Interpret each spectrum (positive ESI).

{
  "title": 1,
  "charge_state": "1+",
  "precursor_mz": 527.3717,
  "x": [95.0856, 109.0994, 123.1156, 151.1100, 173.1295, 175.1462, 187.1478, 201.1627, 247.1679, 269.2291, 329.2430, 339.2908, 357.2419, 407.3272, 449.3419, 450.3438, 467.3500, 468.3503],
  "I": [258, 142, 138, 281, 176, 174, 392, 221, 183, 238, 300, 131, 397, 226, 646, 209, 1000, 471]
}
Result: Ion formula C33H51O5+; adduct and structure open. (p = 0.99). Eluted at 7.8 min.
Chance of each structure for C33H50O5 [M+H]+: COC(=O)C12CCC3(C)C(=CCC4C5(C)CCC(=O)C(C)(C)C5CCC43C)C1CC(C)(C)C(OC(C)=O)C2: 0.06 | COC(=O)C12CCC(C)=C(C=CC34OC3(C)CCC3C(C)(C)C(OC(C)=O)CCC34C)C1CC(C)(C)CC2: 0.05 | none of these: 0.89
Peak formulas, by exact mass: 95.0856 C7H11+ | 123.1156 C9H15+ | 151.1100 C10H15O+ | 175.1462 C13H19+ | 187.1478 C14H19+ | 201.1627 C15H21+ | 247.1679 C16H23O2+ | 357.2419 C23H33O3+ | 407.3272 C29H43O+ | 449.3419 C31H45O2+ (loss of C2H6O3) | 467.3500 C31H47O3+ (loss of C2H4O2)

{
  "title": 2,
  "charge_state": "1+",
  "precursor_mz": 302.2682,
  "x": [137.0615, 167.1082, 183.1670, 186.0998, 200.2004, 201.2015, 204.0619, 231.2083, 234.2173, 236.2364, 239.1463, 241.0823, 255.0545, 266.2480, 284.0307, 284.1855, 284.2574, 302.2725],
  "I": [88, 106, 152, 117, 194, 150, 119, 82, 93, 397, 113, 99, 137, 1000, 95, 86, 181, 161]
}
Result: Ion formula C17H36NO3+; adduct and structure open. (p = 0.92). Eluted at 4.7 min.
Chance of each structure for C17H35NO3 [M+H]+: 2-dodecyl-5-(hydroxymethyl)pyrrolidine-3,4-diol, CCCCCCCCCCCCC1NC(CO)C(O)C1O: 0.13 | 2-(hydroxymethyl)-6-undecylpiperidine-3,4-diol, CCCCCCCCCCCC1CC(O)C(O)C(CO)N1: 0.07 | 2-(1-hydroxytridecyl)pyrrolidine-3,4-diol, CCCCCCCCCCCCC(O)C1NCC(O)C1O: 0.05 | none of these: 0.75
Peak formulas, by exact mass: 200.2004 C12H26NO+ | 231.2083 C17H27+ (loss of H9NO3) | 236.2364 C16H30N+ (loss of CH6O3) | 266.2480 C17H32NO+ (loss of 2 H2O) | 284.2574 C17H34NO2+ (loss of H2O)

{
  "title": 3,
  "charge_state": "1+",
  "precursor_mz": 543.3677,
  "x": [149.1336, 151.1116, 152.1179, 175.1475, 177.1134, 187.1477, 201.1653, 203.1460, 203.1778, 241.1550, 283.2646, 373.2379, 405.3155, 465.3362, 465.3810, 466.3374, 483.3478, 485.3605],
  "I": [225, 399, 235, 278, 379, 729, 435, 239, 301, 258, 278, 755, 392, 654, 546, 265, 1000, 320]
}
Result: Ion formula C33H51O6+; adduct and structure open. (p = 0.94). Eluted at 6.5 min.
Peak formulas, by exact mass: 151.1116 C10H15O+ | 175.1475 C13H19+ | 187.1477 C14H19+ | 203.1778 C15H23+ | 373.2379 C23H33O4+ | 405.3155 C29H41O+ | 465.3362 C31H45O3+ (loss of C2H6O3) | 483.3478 C31H47O4+ (loss of C2H4O2) | 485.3605 C31H49O4+ (loss of C2H2O2)

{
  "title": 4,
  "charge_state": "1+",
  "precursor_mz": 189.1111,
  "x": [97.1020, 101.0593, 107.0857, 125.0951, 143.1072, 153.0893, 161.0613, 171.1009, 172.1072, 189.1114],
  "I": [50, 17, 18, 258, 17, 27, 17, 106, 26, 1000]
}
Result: Ion formula C9H17O4+; adduct and structure open. (p = 0.92). Eluted at 3.2 min.
Peak formulas, by exact mass: 97.1020 C7H13+ (loss of C2H4O4) | 101.0593 C5H9O2+ (loss of C4H8O2) | 107.0857 C8H11+ (loss of CH6O4) | 125.0951 C8H13O+ (loss of CH2O2 + H2O) | 143.1072 C8H15O2+ (loss of CH2O2) | 153.0893 C9H13O2+ (loss of 2 H2O) | 171.1009 C9H15O3+ (loss of H2O) | 189.1114 C9H17O4+ precursor

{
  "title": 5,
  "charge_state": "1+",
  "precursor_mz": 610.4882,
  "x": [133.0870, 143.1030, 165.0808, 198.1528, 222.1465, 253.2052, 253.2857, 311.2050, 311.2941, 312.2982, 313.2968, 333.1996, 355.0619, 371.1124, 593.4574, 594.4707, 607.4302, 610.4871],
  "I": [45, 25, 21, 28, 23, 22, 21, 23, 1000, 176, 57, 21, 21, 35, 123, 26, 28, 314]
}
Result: C32H68NO9+; most likely C32H64O9 as [M+NH4]+. No structure assigned. Likely class: Fatty Acyls. (p = 0.92). Eluted at 8.0 min.
Chance of each structure for C32H64O9 [M+NH4]+: CCCCCCCCCCCCCCCCCC(=O)OCCOCCOCCOCCOCCOCCOCCO: 0.57 | none of these: 0.43
Peak formulas, by exact mass: 311.2941 C20H39O2+ | 593.4574 C32H65O9+ (loss of NH3) | 610.4871 C32H68NO9+ precursor

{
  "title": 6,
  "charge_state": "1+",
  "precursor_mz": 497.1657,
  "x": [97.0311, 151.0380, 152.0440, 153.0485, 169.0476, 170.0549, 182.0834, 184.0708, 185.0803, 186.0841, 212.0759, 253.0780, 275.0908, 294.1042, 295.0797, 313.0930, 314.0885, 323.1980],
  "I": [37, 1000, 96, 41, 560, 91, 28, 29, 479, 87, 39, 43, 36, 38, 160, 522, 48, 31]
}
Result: C23H29O12+; most likely C23H28O12 as [M+H]+. No structure assigned. (p = 0.98). Eluted at 3.5 min.
Chance of each structure for C23H28O12 [M+H]+: COc1cc(C(=O)OCC2OC(Oc3cc(OC)c(OC)c(OC)c3)C(O)C(O)C2O)ccc1O: 0.44 | none of these: 0.56
Peak formulas, by exact mass: 151.0380 C8H7O3+ | 169.0476 C8H9O4+ | 185.0803 C9H13O4+ | 295.0797 C14H15O7+

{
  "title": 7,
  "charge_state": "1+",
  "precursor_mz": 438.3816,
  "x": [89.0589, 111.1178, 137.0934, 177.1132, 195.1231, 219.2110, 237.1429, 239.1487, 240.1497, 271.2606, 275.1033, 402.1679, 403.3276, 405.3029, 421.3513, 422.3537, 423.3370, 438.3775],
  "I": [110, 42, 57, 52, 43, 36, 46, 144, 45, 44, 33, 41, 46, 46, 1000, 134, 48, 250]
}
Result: C23H52NO6+; most likely C23H48O6 as [M+NH4]+. No structure assigned. Likely class: Organooxygen compounds. (p = 0.92). Eluted at 6.9 min.
Chance of each structure for C23H48O6 [M+NH4]+: 2-[2-[2-[2-(2-tridecoxyethoxy)ethoxy]ethoxy]ethoxy]ethanol, CCCCCCCCCCCCCOCCOCCOCCOCCOCCO: 0.37 | CCCCCCCCCCC(C)COCCOCCOCCOCCOCCO (in silico): 0.03 | none of these: 0.60
Peak formulas, by exact mass: 195.1231 C8H19O5+ | 239.1487 C10H23O6+ | 421.3513 C23H49O6+ (loss of NH3) | 438.3775 C23H52NO6+ precursor

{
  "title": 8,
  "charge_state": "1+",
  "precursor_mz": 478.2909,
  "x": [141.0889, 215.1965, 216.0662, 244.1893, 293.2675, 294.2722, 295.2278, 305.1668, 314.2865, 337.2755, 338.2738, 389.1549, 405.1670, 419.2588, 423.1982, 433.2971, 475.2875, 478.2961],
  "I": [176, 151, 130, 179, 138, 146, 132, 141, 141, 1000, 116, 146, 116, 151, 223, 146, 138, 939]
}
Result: Level 3: LPE 18:2 | C23H44NO7P | [M+H]+. Eluted at 5.7 min.
Peak formulas, by exact mass: 216.0662 C12H10NO3+ | 244.1893 C13H26NO3+ | 478.2961 C23H45NO7P+ precursor

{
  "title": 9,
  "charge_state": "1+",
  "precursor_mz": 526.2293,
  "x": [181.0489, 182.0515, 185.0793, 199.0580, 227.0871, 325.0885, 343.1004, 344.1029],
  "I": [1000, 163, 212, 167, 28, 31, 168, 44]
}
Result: C25H36NO11+; most likely C25H32O11 as [M+NH4]+. No structure assigned. Likely class: Tannins. (p = 0.98). Eluted at 3.5 min.
Chance of each structure for C25H32O11 [M+NH4]+: COc1cc(C(=O)OCC2OC(Oc3cc(C)c(O)cc3C(C)C)C(O)C(O)C2O)cc(OC)c1O (in silico): 0.11 | COc1cc(C(=O)OCC2OC(OC(C)CCc3ccc(O)cc3)C(O)C(O)C2O)cc(OC)c1O (in silico): 0.03 | none of these: 0.86
Peak formulas, by exact mass: 181.0489 C9H9O4+ | 185.0793 C9H13O4+ | 199.0580 C9H11O5+ | 343.1004 C15H19O9+

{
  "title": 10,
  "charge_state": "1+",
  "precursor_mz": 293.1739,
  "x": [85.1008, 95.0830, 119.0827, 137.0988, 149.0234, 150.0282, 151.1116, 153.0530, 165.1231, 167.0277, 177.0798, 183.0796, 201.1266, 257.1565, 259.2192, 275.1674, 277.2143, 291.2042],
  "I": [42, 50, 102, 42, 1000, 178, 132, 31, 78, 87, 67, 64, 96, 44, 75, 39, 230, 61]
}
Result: C17H25O4+; most likely C17H24O4 as [M+H]+. No structure assigned. (p = 0.93). Eluted at 6.2 min.
Peak formulas, by exact mass: 85.1008 C6H13+ | 149.0234 C8H5O3+ | 151.1116 C10H15O+ | 201.1266 C14H17O+ (loss of C3H8O3)

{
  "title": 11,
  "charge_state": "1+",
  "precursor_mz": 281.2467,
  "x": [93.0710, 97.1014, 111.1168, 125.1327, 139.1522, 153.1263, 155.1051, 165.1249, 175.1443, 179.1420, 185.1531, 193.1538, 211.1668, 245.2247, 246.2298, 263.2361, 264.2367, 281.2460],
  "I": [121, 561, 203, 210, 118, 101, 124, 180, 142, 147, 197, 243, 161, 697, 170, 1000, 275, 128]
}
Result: Ion formula C18H33O2+; adduct and structure open. Likely class: Fatty Acyls. (p = 1.00). Eluted at 6.2 min.
Peak formulas, by exact mass: 97.1014 C7H13+ | 111.1168 C8H15+ | 125.1327 C9H17+ | 153.1263 C10H17O+ | 155.1051 C9H15O2+ | 179.1420 C12H19O+ | 185.1531 C11H21O2+ (loss of C7H12) | 211.1668 C13H23O2+ (loss of C5H10) | 245.2247 C18H29+ (loss of 2 H2O) | 263.2361 C18H31O+ (loss of H2O) | 281.2460 C18H33O2+ precursor

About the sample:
Source: Homo sapiens
MS platform: maXis
Preparation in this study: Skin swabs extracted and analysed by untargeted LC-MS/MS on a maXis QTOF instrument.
Clinical group: psoriasis
Material: skin swab
Data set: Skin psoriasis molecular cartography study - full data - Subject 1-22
